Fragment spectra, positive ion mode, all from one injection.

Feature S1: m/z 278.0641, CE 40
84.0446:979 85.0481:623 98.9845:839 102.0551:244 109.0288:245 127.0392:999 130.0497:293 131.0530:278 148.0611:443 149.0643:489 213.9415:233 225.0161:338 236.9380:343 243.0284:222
Main product ions: 127.0392 C6H7O3+, 98.9845 H4O4P+. Ion formula C6H17NO9P+; adduct and structure open. (p = 0.96). It comes off at 641 s.

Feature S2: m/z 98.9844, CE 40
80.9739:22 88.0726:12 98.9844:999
Ion formula H4O4P+; adduct and structure open. May be an in-source fragment. (p = 0.94). It comes off at 642 s.

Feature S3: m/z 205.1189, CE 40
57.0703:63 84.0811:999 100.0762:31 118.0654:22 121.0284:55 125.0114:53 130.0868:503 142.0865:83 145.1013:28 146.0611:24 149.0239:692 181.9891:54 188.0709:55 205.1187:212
Fragment formulas: 142.0865 C7H12NO2+, 130.0868 C6H12NO2+, 84.0811 C5H10N+. C8H17N2O4+; most likely C8H16N2O4 as [M+H]+. No structure assigned. Likely class: Carboxylic acids and derivatives. (p = 0.99). It comes off at 643 s.
Chance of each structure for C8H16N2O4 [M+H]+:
CML - carboxymethyl lysine, NC(CCCCNCC(=O)O)C(=O)O, p=0.26
other, p=0.74

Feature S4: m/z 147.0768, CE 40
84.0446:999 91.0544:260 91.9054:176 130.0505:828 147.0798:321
Assigned ions: 130.0505 C5H8NO3+, 84.0446 C4H6NO+. Ion formula C5H11N2O3+; adduct and structure open. (p = 1.00). It comes off at 648 s.
Chance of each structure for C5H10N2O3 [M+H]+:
Glutamine, NC(=O)CCC(N)C(=O)O, p=0.07
2,3-diamino-4-oxopentanoic acid, CC(=O)C(N)C(N)C(=O)O, p=0.06
other, p=0.87

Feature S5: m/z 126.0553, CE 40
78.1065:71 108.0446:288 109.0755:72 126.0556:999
Ion formula C6H8NO2+; adduct and structure open. (p = 0.97). It comes off at 665 s.

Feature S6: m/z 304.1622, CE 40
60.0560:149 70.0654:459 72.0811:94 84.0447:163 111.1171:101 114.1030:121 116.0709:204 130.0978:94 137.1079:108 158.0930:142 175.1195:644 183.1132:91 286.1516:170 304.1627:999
Peaks explained: 175.1195 C6H15N4O2+, 70.0654 C4H8N+. C11H22N5O5+; most likely C11H21N5O5 as [M+H]+. No structure assigned. Likely class: Carboxylic acids and derivatives. (p = 0.98). It comes off at 665 s.
Chance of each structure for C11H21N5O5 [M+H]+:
gamma-Glutamylarginine, N=C(N)NCCCC(NC(=O)CCC(N)C(=O)O)C(=O)O, p=0.45
other, p=0.55

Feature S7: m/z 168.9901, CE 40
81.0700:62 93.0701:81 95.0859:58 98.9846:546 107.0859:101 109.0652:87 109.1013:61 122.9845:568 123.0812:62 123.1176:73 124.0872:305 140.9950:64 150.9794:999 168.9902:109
Ion formula C3H6O6P+; adduct and structure open. Another ion of the same compound would help confirm this. (p = 0.92). It comes off at 668 s.

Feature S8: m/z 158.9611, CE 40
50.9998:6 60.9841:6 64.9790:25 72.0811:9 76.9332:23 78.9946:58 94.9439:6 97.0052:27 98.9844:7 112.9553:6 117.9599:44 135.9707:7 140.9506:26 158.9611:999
Ion formula CH5O5P2+; adduct and structure open. Another ion of the same compound would help confirm this. (p = 0.97). It comes off at 671 s.

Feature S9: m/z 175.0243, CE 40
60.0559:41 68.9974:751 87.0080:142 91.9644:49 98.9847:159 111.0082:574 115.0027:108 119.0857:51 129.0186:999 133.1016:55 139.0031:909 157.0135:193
Assigned ions: 157.0135 C6H5O5+, 129.0186 C5H5O4+, 111.0082 C5H3O3+, 68.9974 C3HO2+. Ion formula C6H7O6+; adduct and structure open. (p = 1.00). It comes off at 677 s.

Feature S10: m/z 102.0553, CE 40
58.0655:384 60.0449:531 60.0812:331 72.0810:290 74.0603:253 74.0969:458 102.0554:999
Main product ions: 60.0449 C2H6NO+, 58.0655 C3H8N+. Ion formula C4H8NO2+; adduct and structure open. (p = 1.00). It comes off at 678 s.

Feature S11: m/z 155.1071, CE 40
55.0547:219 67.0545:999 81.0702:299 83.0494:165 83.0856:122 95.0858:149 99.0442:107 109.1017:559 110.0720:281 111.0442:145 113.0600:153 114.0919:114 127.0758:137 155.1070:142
Main product ions: 113.0600 C6H9O2+, 109.1017 C8H13+, 83.0494 C5H7O+, 81.0702 C6H9+, 67.0545 C5H7+, 55.0547 C4H7+. C9H15O2+; most likely C9H14O2 as [M+H]+. No structure assigned. (p = 0.91). It comes off at 679 s.

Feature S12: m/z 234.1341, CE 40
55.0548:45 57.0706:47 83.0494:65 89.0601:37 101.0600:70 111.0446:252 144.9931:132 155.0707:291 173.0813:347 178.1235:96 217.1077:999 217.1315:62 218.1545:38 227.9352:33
Fragments: 217.1077 C10H17O5+, 173.0813 C8H13O4+, 155.0707 C8H11O3+. Ion formula C10H20NO5+; adduct and structure open. (p = 1.00). It comes off at 679 s.

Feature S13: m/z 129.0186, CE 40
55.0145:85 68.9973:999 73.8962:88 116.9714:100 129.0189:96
Ion formula C5H5O4+; adduct and structure open. (p = 0.98). It comes off at 683 s.

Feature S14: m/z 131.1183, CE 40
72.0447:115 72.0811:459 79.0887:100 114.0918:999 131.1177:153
Fragment formulas: 114.0918 C6H12NO+, 72.0811 C4H10N+. C6H14N2O, seen as [M+H]+; assigned to N-acetylputrescine, CC(=O)NCCCCN. Likely class: Carboximidic acids and derivatives. (p = 0.99). It comes off at 694 s.
Chance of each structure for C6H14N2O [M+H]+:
N-acetylputrescine, CC(=O)NCCCCN, p=0.99
other, p=0.01

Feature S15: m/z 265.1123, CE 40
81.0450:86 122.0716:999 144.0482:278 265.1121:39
Main product ions: 144.0482 C6H10NOS+, 122.0716 C6H8N3+, 81.0450 C4H5N2+. Ion formula C12H17N4OS+; adduct and structure open. Likely class: Diazines. (p = 1.00). It comes off at 704 s.

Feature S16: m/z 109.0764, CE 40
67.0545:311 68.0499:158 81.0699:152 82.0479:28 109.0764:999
Fragment formulas: 68.0499 C4H6N+, 67.0545 C5H7+. Ion formula C6H9N2+; adduct and structure open. Likely class: Diazines. May be an in-source fragment. (p = 1.00). It comes off at 708 s.

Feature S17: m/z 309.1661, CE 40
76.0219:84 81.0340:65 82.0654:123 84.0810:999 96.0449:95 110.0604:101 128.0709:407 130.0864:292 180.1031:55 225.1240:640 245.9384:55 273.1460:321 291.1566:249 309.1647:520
Peaks explained: 225.1240 C11H17N2O3+, 128.0709 C6H10NO2+, 84.0810 C5H10N+. Level 3: C12H24N2O7 | [M+H]+ | fructosyl-lysine or isomer | NC(CCCCNCC(=O)C(O)C(O)C(O)CO)C(=O)O. It comes off at 710 s.

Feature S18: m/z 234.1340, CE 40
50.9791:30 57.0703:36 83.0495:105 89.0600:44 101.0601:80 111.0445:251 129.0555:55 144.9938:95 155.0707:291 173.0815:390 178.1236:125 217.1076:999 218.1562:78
Main product ions: 217.1076 C10H17O5+, 173.0815 C8H13O4+. Ion formula C10H20NO5+; adduct and structure open. (p = 1.00). It comes off at 713 s.

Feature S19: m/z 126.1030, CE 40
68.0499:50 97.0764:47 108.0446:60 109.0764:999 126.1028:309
Fragments: 109.0764 C6H9N2+, 68.0499 C4H6N+. C6H12N3+; most likely C6H11N3 as [M+H]+. No structure assigned. Likely class: Organonitrogen compounds. (p = 1.00). It comes off at 714 s.

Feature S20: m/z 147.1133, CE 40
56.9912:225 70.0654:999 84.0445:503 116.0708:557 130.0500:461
Peaks explained: 116.0708 C5H10NO2+, 70.0654 C4H8N+. Ion formula C6H15N2O2+; adduct and structure open. Likely class: Carboxylic acids and derivatives. (p = 0.99). It comes off at 722 s.

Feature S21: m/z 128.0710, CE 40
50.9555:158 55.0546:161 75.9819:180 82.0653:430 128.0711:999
Ion formula C6H10NO2+; adduct and structure open. (p = 0.98). It comes off at 723 s.
Chance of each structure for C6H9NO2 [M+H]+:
2,3,4,5-tetrahydropyridine-2-carboxylic acid, O=C(O)C1CCCC=N1, p=0.28
4-Methylene-proline, C=C1CNC(C(=O)O)C1, p=0.11
3-Ethylidene-azetidine-2-carboxylic acid, CC=C1CNC1C(=O)O, p=0.04
other, p=0.57

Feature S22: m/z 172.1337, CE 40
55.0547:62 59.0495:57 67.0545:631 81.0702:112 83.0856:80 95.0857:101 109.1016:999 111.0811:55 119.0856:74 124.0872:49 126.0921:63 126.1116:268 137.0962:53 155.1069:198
Fragment formulas: 155.1069 C9H15O2+, 109.1016 C8H13+, 81.0702 C6H9+, 67.0545 C5H7+. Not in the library, but it fragments like FA 9:2 offset by +17.0265 = +H3N. Ion formula C9H18NO2+. Suggests ammonia added, most simply the ammonium adduct of the same compound. Treat the relationship as a lead only. It comes off at 738 s.

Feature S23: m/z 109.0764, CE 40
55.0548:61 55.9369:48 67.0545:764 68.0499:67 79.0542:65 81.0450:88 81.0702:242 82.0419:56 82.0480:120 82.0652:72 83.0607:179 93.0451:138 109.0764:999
Fragments: 93.0451 C5H5N2+, 83.0607 C4H7N2+, 67.0545 C5H7+. Ion formula C6H9N2+; adduct and structure open. May be an in-source fragment. (p = 1.00). It comes off at 744 s.

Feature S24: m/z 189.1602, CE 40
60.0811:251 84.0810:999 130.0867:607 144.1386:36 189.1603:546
Ion formula C9H21N2O2+; adduct and structure open. (p = 1.00). It comes off at 746 s.

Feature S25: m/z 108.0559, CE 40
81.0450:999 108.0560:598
C5H6N3+; most likely C5H5N3 as [M+H]+. No structure assigned. (p = 0.99). It comes off at 766 s.

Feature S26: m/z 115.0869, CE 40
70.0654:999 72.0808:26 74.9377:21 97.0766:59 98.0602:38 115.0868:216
Fragments: 97.0766 C5H9N2+, 70.0654 C4H8N+. C5H11N2O+; most likely C5H10N2O as [M+H]+. No structure assigned. Likely class: Carboxylic acids and derivatives. (p = 0.89). It comes off at 770 s.
Chance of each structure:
3-aminopiperidin-2-one, NC1CCCNC1=O as [M+H]+, p=0.37
prolinamide, NC(=O)C1CCCN1 as [M+H]+, p=0.06
Ornithine, NCCCC(N)C(=O)O as [M+H-H2O]+, p=0.05
other, p=0.52

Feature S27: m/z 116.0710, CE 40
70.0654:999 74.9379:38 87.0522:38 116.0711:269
Ion formula C5H10NO2+; adduct and structure open. Likely class: Carboxylic acids and derivatives. May be an in-source fragment. (p = 1.00). It comes off at 773 s.

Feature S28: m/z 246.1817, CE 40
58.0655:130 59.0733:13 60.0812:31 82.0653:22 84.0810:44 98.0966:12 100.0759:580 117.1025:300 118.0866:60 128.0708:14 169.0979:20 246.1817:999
Fragment formulas: 118.0866 C5H12NO2+, 117.1025 C5H13N2O+, 100.0759 C5H10NO+, 84.0810 C5H10N+, 60.0812 C3H10N+, 58.0655 C3H8N+. C11H24N3O3+; most likely C11H24N3O3 as [M]+. No structure assigned. (p = 0.71). It comes off at 781 s.
Chance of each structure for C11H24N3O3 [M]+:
C[N+](C)(C)CC(=O)NCCCCC(N)C(=O)O, p=0.22
C[N+](C)(C)CC(=O)NC(CCCCN)C(=O)O (in silico), p=0.12
other, p=0.66

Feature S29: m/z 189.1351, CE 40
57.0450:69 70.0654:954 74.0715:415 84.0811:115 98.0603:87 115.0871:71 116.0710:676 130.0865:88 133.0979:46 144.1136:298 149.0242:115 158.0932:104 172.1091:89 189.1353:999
Fragments: 116.0710 C5H10NO2+, 70.0654 C4H8N+. Targinine, C7H16N4O2, [M+H]+, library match (level 2). SMILES CN=C(N)NCCCC(N)C(=O)O Stereochemistry is not determined. It comes off at 783 s.

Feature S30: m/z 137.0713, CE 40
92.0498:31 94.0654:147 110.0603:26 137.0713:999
Assigned ions: 110.0603 C6H8NO+, 94.0654 C6H8N+, 92.0498 C6H6N+. Ion formula C7H9N2O+; adduct and structure open. Likely class: Pyridines and derivatives. (p = 1.00). It comes off at 783 s.

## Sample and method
Acquired on: Thermo Q Exactive HF-X Orbitrap
Run type: pooled QC
Method: positive ion data-dependent MS/MS
This injection: material: Blood (serum); chromatography: HILIC; SeQuant ZIC- pHILIC (150 x 2.1mm,5um)
Data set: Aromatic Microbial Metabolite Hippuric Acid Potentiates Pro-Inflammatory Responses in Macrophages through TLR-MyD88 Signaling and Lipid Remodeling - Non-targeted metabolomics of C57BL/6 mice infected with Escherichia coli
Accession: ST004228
